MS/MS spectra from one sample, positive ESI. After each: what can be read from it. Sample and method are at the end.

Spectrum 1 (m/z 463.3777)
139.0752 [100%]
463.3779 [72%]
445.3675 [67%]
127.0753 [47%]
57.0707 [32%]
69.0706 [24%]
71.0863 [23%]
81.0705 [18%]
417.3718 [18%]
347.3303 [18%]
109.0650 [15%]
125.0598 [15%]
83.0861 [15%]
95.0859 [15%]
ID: Composition C29H51O4+; not identified further. Estimated probability 0.99. Energy setting: 27.5.
Fragment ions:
- 57.0707: C4H9+
- 69.0706: C5H9+
- 71.0863: C5H11+
- 81.0705: C6H9+
- 83.0861: C6H11+
- 95.0859: C7H11+
- 109.0650: C7H9O+
- 125.0598: C7H9O2+
- 127.0753: C7H11O2+
- 139.0752: C8H11O2+
- 347.3303: C24H43O+
- 417.3718: C28H49O2+ (loss of CH2O2)
- 445.3675: C29H49O3+ (loss of H2O)
- 463.3779: precursor

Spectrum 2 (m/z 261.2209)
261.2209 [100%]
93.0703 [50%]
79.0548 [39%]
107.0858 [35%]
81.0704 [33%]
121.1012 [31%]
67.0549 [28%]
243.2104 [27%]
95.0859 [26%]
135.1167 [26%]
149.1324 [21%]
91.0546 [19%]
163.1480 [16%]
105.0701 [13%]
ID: Composition C18H29O+; not identified further. Estimated probability 1.00. Energy setting: 27.5.
Fragment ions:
- 67.0549: C5H7+
- 79.0548: C6H7+
- 81.0704: C6H9+
- 91.0546: C7H7+
- 93.0703: C7H9+
- 95.0859: C7H11+
- 105.0701: C8H9+
- 107.0858: C8H11+
- 121.1012: C9H13+
- 135.1167: C10H15+
- 149.1324: C11H17+
- 163.1480: C12H19+ (loss of C6H10O)
- 243.2104: C18H27+ (loss of H2O)
- 261.2209: precursor

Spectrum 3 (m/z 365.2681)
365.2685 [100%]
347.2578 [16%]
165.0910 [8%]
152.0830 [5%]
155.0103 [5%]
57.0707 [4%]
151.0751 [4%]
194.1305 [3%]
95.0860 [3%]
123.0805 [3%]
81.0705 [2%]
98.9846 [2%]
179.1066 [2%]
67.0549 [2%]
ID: Composition C22H37O4+; not identified further. Estimated probability 1.00. Energy setting: 27.5.
Fragment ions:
- 57.0707: C4H9+
- 67.0549: C5H7+
- 81.0705: C6H9+
- 95.0860: C7H11+
- 123.0805: C8H11O+
- 151.0751: C9H11O2+
- 152.0830: C9H12O2+•
- 165.0910: C10H13O2+
- 179.1066: C11H15O2+
- 194.1305: C12H18O2+•
- 347.2578: C22H35O3+ (loss of H2O)
- 365.2685: precursor

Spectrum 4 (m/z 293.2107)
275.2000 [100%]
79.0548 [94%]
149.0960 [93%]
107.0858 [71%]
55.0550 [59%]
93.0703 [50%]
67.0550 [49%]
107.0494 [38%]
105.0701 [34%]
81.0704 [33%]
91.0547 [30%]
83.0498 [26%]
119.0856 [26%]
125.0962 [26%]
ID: Composition C18H29O3+; not identified further. Class: Fatty Acyls. Estimated probability 1.00. Energy setting: 27.5.
Fragment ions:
- 55.0550: C4H7+
- 67.0550: C5H7+
- 79.0548: C6H7+
- 81.0704: C6H9+
- 83.0498: C5H7O+
- 91.0547: C7H7+
- 93.0703: C7H9+
- 105.0701: C8H9+
- 107.0494: C7H7O+
- 107.0858: C8H11+
- 119.0856: C9H11+
- 125.0962: C8H13O+
- 149.0960: C10H13O+
- 275.2000: C18H27O2+ (loss of H2O)

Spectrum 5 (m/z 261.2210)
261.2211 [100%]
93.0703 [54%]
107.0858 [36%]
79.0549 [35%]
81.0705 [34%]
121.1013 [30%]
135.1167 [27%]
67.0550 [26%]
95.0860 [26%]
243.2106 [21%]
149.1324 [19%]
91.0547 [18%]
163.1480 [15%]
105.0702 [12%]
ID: Composition C18H29O+; not identified further. Estimated probability 1.00. Energy setting: 27.5.
Fragment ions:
- 67.0550: C5H7+
- 79.0549: C6H7+
- 81.0705: C6H9+
- 91.0547: C7H7+
- 93.0703: C7H9+
- 95.0860: C7H11+
- 105.0702: C8H9+
- 107.0858: C8H11+
- 121.1013: C9H13+
- 135.1167: C10H15+
- 149.1324: C11H17+
- 163.1480: C12H19+ (loss of C6H10O)
- 243.2106: C18H27+ (loss of H2O)
- 261.2211: precursor

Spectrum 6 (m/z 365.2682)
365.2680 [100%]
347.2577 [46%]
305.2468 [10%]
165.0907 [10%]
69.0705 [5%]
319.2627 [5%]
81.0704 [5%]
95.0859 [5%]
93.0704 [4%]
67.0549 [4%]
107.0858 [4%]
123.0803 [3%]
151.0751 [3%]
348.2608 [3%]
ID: Composition C22H37O4+; not identified further. Estimated probability 0.99. Energy setting: 27.5.
Fragment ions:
- 67.0549: C5H7+
- 69.0705: C5H9+
- 81.0704: C6H9+
- 93.0704: C7H9+
- 95.0859: C7H11+
- 107.0858: C8H11+
- 123.0803: C8H11O+
- 151.0751: C9H11O2+
- 165.0907: C10H13O2+
- 305.2468: C20H33O2+ (loss of C2H4O2)
- 319.2627: C21H35O2+ (loss of CH2O2)
- 347.2577: C22H35O3+ (loss of H2O)
- 365.2680: precursor

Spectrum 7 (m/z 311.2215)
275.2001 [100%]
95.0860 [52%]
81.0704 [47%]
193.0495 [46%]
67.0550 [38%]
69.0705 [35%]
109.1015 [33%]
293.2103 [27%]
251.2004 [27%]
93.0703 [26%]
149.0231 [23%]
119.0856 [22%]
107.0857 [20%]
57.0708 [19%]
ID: Formula only (level 4): ion C18H31O4+; adduct uncertain. Energy setting: 27.5.
Fragment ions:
- 57.0708: C4H9+
- 67.0550: C5H7+
- 69.0705: C5H9+
- 81.0704: C6H9+
- 93.0703: C7H9+
- 95.0860: C7H11+
- 107.0857: C8H11+
- 109.1015: C8H13+
- 119.0856: C9H11+
- 251.2004: C16H27O2+ (loss of C2H4O2)
- 275.2001: C18H27O2+ (loss of 2 H2O)
- 293.2103: C18H29O3+ (loss of H2O)

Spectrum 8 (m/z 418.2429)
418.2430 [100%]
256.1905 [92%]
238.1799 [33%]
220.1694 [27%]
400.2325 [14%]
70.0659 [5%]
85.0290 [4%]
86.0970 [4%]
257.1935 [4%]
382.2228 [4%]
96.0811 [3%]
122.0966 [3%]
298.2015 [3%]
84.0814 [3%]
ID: Composition C20H36NO8+; not identified further. Estimated probability 1.00. Energy setting: 27.5.
Fragment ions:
- 70.0659: C4H8N+
- 85.0290: C4H5O2+
- 86.0970: C5H12N+
- 220.1694: C14H22NO+
- 238.1799: C14H24NO2+
- 256.1905: C14H26NO3+
- 400.2325: C20H34NO7+ (loss of H2O)
- 418.2430: precursor

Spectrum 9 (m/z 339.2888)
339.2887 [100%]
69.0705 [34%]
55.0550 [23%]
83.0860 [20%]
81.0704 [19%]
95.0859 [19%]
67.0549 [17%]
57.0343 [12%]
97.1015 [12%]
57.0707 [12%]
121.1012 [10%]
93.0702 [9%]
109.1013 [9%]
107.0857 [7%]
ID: C21H39O3+; most likely C21H40O4 as [M+H-H2O]+. No structure assigned. Class: Glycerolipids. Estimated probability 0.98. Energy setting: 27.5.
Fragment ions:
- 55.0550: C4H7+
- 57.0343: C3H5O+
- 57.0707: C4H9+
- 67.0549: C5H7+
- 69.0705: C5H9+
- 81.0704: C6H9+
- 83.0860: C6H11+
- 93.0702: C7H9+
- 95.0859: C7H11+
- 97.1015: C7H13+
- 107.0857: C8H11+
- 109.1013: C8H13+
- 121.1012: C9H13+
- 339.2887: precursor

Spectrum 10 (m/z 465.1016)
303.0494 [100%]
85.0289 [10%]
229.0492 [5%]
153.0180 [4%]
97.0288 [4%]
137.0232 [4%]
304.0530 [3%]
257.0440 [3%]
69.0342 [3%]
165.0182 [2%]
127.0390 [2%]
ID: Level 2: Hyperoside | C21H20O12 | [M+H]+ | O=c1c(OC2OC(CO)C(O)C(O)C2O)c(-c2ccc(O)c(O)c2)oc2cc(O)cc(O)c12 Alternative with the same formula: Isoquercitroside (O=c1c(OC2OC(C(O)CO)C(O)C2O)c(-c2ccc(O)c(O)c2)oc2cc(O)cc(O)c12). Energy setting: 27.5.
Fragment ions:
- 69.0342: C4H5O+
- 85.0289: C4H5O2+
- 97.0288: C5H5O2+
- 127.0390: C6H7O3+
- 137.0232: C7H5O3+
- 153.0180: C7H5O4+
- 165.0182: C8H5O4+
- 229.0492: C13H9O4+
- 257.0440: C14H9O5+
- 303.0494: C15H11O7+

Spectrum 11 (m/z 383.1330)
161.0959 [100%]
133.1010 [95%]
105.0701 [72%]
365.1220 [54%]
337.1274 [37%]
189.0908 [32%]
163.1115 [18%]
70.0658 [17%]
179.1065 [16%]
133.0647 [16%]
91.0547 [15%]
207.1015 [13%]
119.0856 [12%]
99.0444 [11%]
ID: C18H23O9+ fits the precursor and fragments; [M+H]+ of C18H22O9. Structure not assigned. Energy setting: 27.5.
Fragment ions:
- 91.0547: C7H7+
- 99.0444: C5H7O2+
- 105.0701: C8H9+
- 119.0856: C9H11+
- 133.0647: C9H9O+
- 133.1010: C10H13+
- 161.0959: C11H13O+
- 163.1115: C11H15O+
- 179.1065: C11H15O2+
- 189.0908: C12H13O2+
- 207.1015: C12H15O3+
- 337.1274: C17H21O7+ (loss of CH2O2)
- 365.1220: C18H21O8+ (loss of H2O)

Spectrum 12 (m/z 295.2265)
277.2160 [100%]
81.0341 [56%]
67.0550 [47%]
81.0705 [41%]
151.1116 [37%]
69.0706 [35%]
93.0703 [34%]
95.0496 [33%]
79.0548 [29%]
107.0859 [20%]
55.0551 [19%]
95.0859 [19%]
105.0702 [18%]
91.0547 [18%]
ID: Composition C18H31O3+; not identified further. Estimated probability 1.00. Energy setting: 27.5.
Fragment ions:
- 55.0551: C4H7+
- 67.0550: C5H7+
- 69.0706: C5H9+
- 79.0548: C6H7+
- 81.0341: C5H5O+
- 81.0705: C6H9+
- 91.0547: C7H7+
- 93.0703: C7H9+
- 95.0496: C6H7O+
- 95.0859: C7H11+
- 105.0702: C8H9+
- 107.0859: C8H11+
- 151.1116: C10H15O+
- 277.2160: C18H29O2+ (loss of H2O)

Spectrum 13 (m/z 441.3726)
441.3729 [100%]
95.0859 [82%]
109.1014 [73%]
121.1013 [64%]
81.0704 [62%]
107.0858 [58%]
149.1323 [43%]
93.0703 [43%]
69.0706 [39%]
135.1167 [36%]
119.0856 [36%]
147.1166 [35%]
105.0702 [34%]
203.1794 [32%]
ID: Composition C30H49O2+; not identified further. Estimated probability 1.00. Energy setting: 27.5.
Fragment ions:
- 69.0706: C5H9+
- 81.0704: C6H9+
- 93.0703: C7H9+
- 95.0859: C7H11+
- 105.0702: C8H9+
- 107.0858: C8H11+
- 109.1014: C8H13+
- 119.0856: C9H11+
- 121.1013: C9H13+
- 135.1167: C10H15+
- 147.1166: C11H15+
- 149.1323: C11H17+
- 203.1794: C15H23+
- 441.3729: precursor

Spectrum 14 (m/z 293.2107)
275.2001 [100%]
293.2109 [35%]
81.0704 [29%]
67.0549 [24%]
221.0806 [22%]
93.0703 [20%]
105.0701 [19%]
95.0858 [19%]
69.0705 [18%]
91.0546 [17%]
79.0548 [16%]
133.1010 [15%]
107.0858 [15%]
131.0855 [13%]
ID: C18H29O3+; most likely C18H28O3 as [M+H]+. No structure assigned. Class: Fatty Acyls. Estimated probability 0.81. Energy setting: 27.5.
Fragment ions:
- 67.0549: C5H7+
- 69.0705: C5H9+
- 79.0548: C6H7+
- 81.0704: C6H9+
- 91.0546: C7H7+
- 93.0703: C7H9+
- 95.0858: C7H11+
- 105.0701: C8H9+
- 107.0858: C8H11+
- 131.0855: C10H11+
- 133.1010: C10H13+
- 275.2001: C18H27O2+ (loss of H2O)
- 293.2109: precursor

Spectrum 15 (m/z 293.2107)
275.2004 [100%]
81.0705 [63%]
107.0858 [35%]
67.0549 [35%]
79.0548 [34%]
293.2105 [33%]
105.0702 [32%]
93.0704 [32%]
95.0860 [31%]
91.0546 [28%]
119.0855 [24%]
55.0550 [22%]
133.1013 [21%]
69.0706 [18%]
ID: Composition C18H29O3+; not identified further. Estimated probability 1.00. Energy setting: 27.5.
Fragment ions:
- 55.0550: C4H7+
- 67.0549: C5H7+
- 69.0706: C5H9+
- 79.0548: C6H7+
- 81.0705: C6H9+
- 91.0546: C7H7+
- 93.0704: C7H9+
- 95.0860: C7H11+
- 105.0702: C8H9+
- 107.0858: C8H11+
- 119.0855: C9H11+
- 133.1013: C10H13+
- 275.2004: C18H27O2+ (loss of H2O)
- 293.2105: precursor

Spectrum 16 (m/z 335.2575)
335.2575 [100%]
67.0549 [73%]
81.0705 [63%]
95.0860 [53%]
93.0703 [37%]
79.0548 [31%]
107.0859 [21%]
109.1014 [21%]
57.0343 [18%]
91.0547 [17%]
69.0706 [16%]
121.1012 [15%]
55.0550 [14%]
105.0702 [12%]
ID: Composition C21H35O3+; not identified further. Estimated probability 1.00. Energy setting: 27.5.
Fragment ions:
- 55.0550: C4H7+
- 57.0343: C3H5O+
- 67.0549: C5H7+
- 69.0706: C5H9+
- 79.0548: C6H7+
- 81.0705: C6H9+
- 91.0547: C7H7+
- 93.0703: C7H9+
- 95.0860: C7H11+
- 105.0702: C8H9+
- 107.0859: C8H11+
- 109.1014: C8H13+
- 121.1012: C9H13+
- 335.2575: precursor

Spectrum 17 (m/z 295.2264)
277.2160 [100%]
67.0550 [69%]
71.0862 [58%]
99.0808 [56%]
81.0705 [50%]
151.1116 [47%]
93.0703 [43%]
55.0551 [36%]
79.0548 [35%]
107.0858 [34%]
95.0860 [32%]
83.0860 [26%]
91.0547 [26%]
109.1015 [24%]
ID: Composition C18H31O3+; not identified further. Estimated probability 1.00. Energy setting: 27.5.
Fragment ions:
- 55.0551: C4H7+
- 67.0550: C5H7+
- 71.0862: C5H11+
- 79.0548: C6H7+
- 81.0705: C6H9+
- 83.0860: C6H11+
- 91.0547: C7H7+
- 93.0703: C7H9+
- 95.0860: C7H11+
- 99.0808: C6H11O+
- 107.0858: C8H11+
- 109.1015: C8H13+
- 151.1116: C10H15O+
- 277.2160: C18H29O2+ (loss of H2O)

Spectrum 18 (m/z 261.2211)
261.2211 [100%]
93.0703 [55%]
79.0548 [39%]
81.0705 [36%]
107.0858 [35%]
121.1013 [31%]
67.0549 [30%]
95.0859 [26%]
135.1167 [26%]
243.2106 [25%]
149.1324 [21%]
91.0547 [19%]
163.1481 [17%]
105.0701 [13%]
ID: Composition C18H29O+; not identified further. Estimated probability 1.00. Energy setting: 27.5.
Fragment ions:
- 67.0549: C5H7+
- 79.0548: C6H7+
- 81.0705: C6H9+
- 91.0547: C7H7+
- 93.0703: C7H9+
- 95.0859: C7H11+
- 105.0701: C8H9+
- 107.0858: C8H11+
- 121.1013: C9H13+
- 135.1167: C10H15+
- 149.1324: C11H17+
- 163.1481: C12H19+ (loss of C6H10O)
- 243.2106: C18H27+ (loss of H2O)
- 261.2211: precursor

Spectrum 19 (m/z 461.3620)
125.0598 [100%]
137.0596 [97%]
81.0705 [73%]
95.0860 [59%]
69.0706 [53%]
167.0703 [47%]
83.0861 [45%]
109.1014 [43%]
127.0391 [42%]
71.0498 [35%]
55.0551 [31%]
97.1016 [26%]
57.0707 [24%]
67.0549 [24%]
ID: Composition C29H49O4+; not identified further. Estimated probability 0.99. Energy setting: 27.5.
Fragment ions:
- 55.0551: C4H7+
- 57.0707: C4H9+
- 67.0549: C5H7+
- 69.0706: C5H9+
- 71.0498: C4H7O+
- 81.0705: C6H9+
- 83.0861: C6H11+
- 95.0860: C7H11+
- 97.1016: C7H13+
- 109.1014: C8H13+
- 125.0598: C7H9O2+
- 127.0391: C6H7O3+
- 137.0596: C8H9O2+
- 167.0703: C9H11O3+

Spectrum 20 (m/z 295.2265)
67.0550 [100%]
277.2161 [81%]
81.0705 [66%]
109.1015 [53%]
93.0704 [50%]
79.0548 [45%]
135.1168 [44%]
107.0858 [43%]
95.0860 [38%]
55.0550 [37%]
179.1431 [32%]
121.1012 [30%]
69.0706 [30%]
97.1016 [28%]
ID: Composition C18H31O3+; not identified further. Estimated probability 1.00. Energy setting: 27.5.
Fragment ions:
- 55.0550: C4H7+
- 67.0550: C5H7+
- 69.0706: C5H9+
- 79.0548: C6H7+
- 81.0705: C6H9+
- 93.0704: C7H9+
- 95.0860: C7H11+
- 97.1016: C7H13+
- 107.0858: C8H11+
- 109.1015: C8H13+
- 121.1012: C9H13+
- 135.1168: C10H15+
- 179.1431: C12H19O+
- 277.2161: C18H29O2+ (loss of H2O)

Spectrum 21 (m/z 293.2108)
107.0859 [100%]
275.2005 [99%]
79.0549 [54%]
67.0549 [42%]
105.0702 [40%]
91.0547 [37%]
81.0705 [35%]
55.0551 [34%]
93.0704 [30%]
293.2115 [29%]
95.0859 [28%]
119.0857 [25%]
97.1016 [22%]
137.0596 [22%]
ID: Composition C18H29O3+; not identified further. Estimated probability 1.00. Energy setting: 27.5.
Fragment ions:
- 55.0551: C4H7+
- 67.0549: C5H7+
- 79.0549: C6H7+
- 81.0705: C6H9+
- 91.0547: C7H7+
- 93.0704: C7H9+
- 95.0859: C7H11+
- 97.1016: C7H13+
- 105.0702: C8H9+
- 107.0859: C8H11+
- 119.0857: C9H11+
- 137.0596: C8H9O2+
- 275.2005: C18H27O2+ (loss of H2O)
- 293.2115: precursor

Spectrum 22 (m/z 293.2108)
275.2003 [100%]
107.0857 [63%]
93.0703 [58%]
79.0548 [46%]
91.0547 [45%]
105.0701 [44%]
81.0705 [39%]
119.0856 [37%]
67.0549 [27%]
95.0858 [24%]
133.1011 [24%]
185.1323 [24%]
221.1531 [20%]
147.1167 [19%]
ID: Composition C18H29O3+; not identified further. Estimated probability 1.00. Energy setting: 27.5.
Fragment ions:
- 67.0549: C5H7+
- 79.0548: C6H7+
- 81.0705: C6H9+
- 91.0547: C7H7+
- 93.0703: C7H9+
- 95.0858: C7H11+
- 105.0701: C8H9+
- 107.0857: C8H11+
- 119.0856: C9H11+
- 133.1011: C10H13+
- 147.1167: C11H15+
- 221.1531: C14H21O2+ (loss of C4H8O)
- 275.2003: C18H27O2+ (loss of H2O)

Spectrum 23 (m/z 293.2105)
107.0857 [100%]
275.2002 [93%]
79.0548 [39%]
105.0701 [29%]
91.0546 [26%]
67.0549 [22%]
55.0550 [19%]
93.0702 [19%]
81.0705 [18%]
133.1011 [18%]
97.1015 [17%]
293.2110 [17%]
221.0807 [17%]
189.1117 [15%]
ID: Composition C18H29O3+; not identified further. Estimated probability 0.99. Energy setting: 27.5.
Fragment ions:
- 55.0550: C4H7+
- 67.0549: C5H7+
- 79.0548: C6H7+
- 81.0705: C6H9+
- 91.0546: C7H7+
- 93.0702: C7H9+
- 97.1015: C7H13+
- 105.0701: C8H9+
- 107.0857: C8H11+
- 133.1011: C10H13+
- 275.2002: C18H27O2+ (loss of H2O)
- 293.2110: precursor

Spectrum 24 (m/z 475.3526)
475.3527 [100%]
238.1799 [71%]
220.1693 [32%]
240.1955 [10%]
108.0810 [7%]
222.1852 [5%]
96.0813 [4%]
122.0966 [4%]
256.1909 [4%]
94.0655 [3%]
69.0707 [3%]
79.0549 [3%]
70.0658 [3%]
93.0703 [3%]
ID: Composition C28H47N2O4+; not identified further. Estimated probability 1.00. Energy setting: 27.5.
Fragment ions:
- 69.0707: C5H9+
- 79.0549: C6H7+
- 94.0655: C6H8N+
- 96.0813: C6H10N+
- 108.0810: C7H10N+
- 122.0966: C8H12N+
- 220.1693: C14H22NO+
- 222.1852: C14H24NO+
- 238.1799: C14H24NO2+
- 240.1955: C14H26NO2+
- 256.1909: C14H26NO3+
- 475.3527: precursor

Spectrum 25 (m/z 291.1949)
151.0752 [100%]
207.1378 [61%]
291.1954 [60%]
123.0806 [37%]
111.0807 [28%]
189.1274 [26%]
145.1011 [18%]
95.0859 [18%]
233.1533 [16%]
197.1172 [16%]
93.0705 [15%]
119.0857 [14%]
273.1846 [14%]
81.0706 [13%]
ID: The ion is best explained as C18H27O3+. Energy setting: 27.5.
Fragment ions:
- 81.0706: C6H9+
- 93.0705: C7H9+
- 95.0859: C7H11+
- 111.0807: C7H11O+
- 119.0857: C9H11+
- 123.0806: C8H11O+
- 145.1011: C11H13+
- 151.0752: C9H11O2+
- 189.1274: C13H17O+
- 197.1172: C11H17O3+ (loss of C7H10)
- 207.1378: C13H19O2+ (loss of C5H8O)
- 233.1533: C15H21O2+ (loss of C3H6O)
- 273.1846: C18H25O2+ (loss of H2O)
- 291.1954: precursor

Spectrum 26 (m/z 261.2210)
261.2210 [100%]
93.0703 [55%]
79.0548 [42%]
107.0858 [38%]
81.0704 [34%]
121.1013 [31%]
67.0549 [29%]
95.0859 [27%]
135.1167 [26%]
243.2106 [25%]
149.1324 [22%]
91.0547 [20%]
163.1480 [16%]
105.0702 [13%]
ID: Composition C18H29O+; not identified further. Estimated probability 1.00. Energy setting: 27.5.
Fragment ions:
- 67.0549: C5H7+
- 79.0548: C6H7+
- 81.0704: C6H9+
- 91.0547: C7H7+
- 93.0703: C7H9+
- 95.0859: C7H11+
- 105.0702: C8H9+
- 107.0858: C8H11+
- 121.1013: C9H13+
- 135.1167: C10H15+
- 149.1324: C11H17+
- 163.1480: C12H19+ (loss of C6H10O)
- 243.2106: C18H27+ (loss of H2O)
- 261.2210: precursor

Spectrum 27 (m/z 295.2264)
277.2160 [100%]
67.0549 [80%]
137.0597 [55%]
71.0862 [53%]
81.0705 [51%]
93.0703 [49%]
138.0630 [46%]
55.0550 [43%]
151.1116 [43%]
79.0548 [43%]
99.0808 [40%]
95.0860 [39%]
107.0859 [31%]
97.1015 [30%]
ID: Composition C18H31O3+; not identified further. Estimated probability 1.00. Energy setting: 27.5.
Fragment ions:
- 55.0550: C4H7+
- 67.0549: C5H7+
- 71.0862: C5H11+
- 79.0548: C6H7+
- 81.0705: C6H9+
- 93.0703: C7H9+
- 95.0860: C7H11+
- 97.1015: C7H13+
- 99.0808: C6H11O+
- 107.0859: C8H11+
- 137.0597: C8H9O2+
- 151.1116: C10H15O+
- 277.2160: C18H29O2+ (loss of H2O)

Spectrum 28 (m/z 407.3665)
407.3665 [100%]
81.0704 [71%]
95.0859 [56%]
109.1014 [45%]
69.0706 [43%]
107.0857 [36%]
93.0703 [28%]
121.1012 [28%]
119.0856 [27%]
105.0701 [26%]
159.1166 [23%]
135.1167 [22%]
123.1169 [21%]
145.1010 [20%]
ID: Composition C30H47+; not identified further. Estimated probability 0.97. Energy setting: 27.5.
Fragment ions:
- 69.0706: C5H9+
- 81.0704: C6H9+
- 93.0703: C7H9+
- 95.0859: C7H11+
- 105.0701: C8H9+
- 107.0857: C8H11+
- 109.1014: C8H13+
- 119.0856: C9H11+
- 121.1012: C9H13+
- 123.1169: C9H15+
- 135.1167: C10H15+
- 145.1010: C11H13+
- 159.1166: C12H15+
- 407.3665: precursor

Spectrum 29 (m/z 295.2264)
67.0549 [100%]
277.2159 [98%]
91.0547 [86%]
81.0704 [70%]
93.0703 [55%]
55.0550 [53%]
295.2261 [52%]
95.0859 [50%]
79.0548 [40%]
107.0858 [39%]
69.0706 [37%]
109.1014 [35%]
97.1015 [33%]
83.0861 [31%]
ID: Composition C18H31O3+; not identified further. Estimated probability 1.00. Energy setting: 27.5.
Fragment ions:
- 55.0550: C4H7+
- 67.0549: C5H7+
- 69.0706: C5H9+
- 79.0548: C6H7+
- 81.0704: C6H9+
- 83.0861: C6H11+
- 91.0547: C7H7+
- 93.0703: C7H9+
- 95.0859: C7H11+
- 97.1015: C7H13+
- 107.0858: C8H11+
- 109.1014: C8H13+
- 277.2159: C18H29O2+ (loss of H2O)
- 295.2261: precursor

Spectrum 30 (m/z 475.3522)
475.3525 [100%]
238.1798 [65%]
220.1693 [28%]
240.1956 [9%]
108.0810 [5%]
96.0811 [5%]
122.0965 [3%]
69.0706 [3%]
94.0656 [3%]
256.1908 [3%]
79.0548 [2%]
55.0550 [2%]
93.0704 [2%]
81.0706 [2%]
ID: Composition C28H47N2O4+; not identified further. Estimated probability 1.00. Energy setting: 27.5.
Fragment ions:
- 69.0706: C5H9+
- 94.0656: C6H8N+
- 96.0811: C6H10N+
- 108.0810: C7H10N+
- 122.0965: C8H12N+
- 220.1693: C14H22NO+
- 238.1798: C14H24NO2+
- 240.1956: C14H26NO2+
- 475.3525: precursor

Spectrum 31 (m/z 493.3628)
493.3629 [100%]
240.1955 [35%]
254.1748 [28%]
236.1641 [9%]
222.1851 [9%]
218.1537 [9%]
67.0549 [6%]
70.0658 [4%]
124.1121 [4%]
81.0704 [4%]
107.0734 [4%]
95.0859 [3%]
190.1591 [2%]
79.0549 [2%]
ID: C28H49N2O5+; most likely C28H48N2O5 as [M+H]+. No structure assigned. Estimated probability 0.77. Energy setting: 27.5.
Fragment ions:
- 67.0549: C5H7+
- 70.0658: C4H8N+
- 79.0549: C6H7+
- 81.0704: C6H9+
- 95.0859: C7H11+
- 124.1121: C8H14N+
- 190.1591: C13H20N+
- 218.1537: C14H20NO+
- 222.1851: C14H24NO+
- 236.1641: C14H22NO2+
- 240.1955: C14H26NO2+
- 254.1748: C14H24NO3+
- 493.3629: precursor

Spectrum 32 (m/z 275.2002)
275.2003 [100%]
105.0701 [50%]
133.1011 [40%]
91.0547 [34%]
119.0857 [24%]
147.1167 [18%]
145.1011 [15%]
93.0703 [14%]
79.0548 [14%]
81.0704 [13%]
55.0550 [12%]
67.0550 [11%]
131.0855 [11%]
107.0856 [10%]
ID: Composition C18H27O2+; not identified further. Estimated probability 1.00. Energy setting: 27.5.
Fragment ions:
- 55.0550: C4H7+
- 67.0550: C5H7+
- 79.0548: C6H7+
- 81.0704: C6H9+
- 91.0547: C7H7+
- 93.0703: C7H9+
- 105.0701: C8H9+
- 107.0856: C8H11+
- 119.0857: C9H11+
- 131.0855: C10H11+
- 133.1011: C10H13+
- 145.1011: C11H13+
- 147.1167: C11H15+
- 275.2003: precursor

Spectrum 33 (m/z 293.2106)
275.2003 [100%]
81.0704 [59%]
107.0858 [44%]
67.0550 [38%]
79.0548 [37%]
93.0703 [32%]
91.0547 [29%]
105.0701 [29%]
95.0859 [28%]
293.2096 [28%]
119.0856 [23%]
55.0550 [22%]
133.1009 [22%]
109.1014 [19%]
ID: Composition C18H29O3+; not identified further. Estimated probability 1.00. Energy setting: 27.5.
Fragment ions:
- 55.0550: C4H7+
- 67.0550: C5H7+
- 79.0548: C6H7+
- 81.0704: C6H9+
- 91.0547: C7H7+
- 93.0703: C7H9+
- 95.0859: C7H11+
- 105.0701: C8H9+
- 107.0858: C8H11+
- 109.1014: C8H13+
- 119.0856: C9H11+
- 133.1009: C10H13+
- 275.2003: C18H27O2+ (loss of H2O)
- 293.2096: precursor

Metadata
Organism listed for the study: Carica papaya
Acquired on: Q Exactive
Study: Reference metabolome of Carica papaya, several tissues, redundant spectra removed
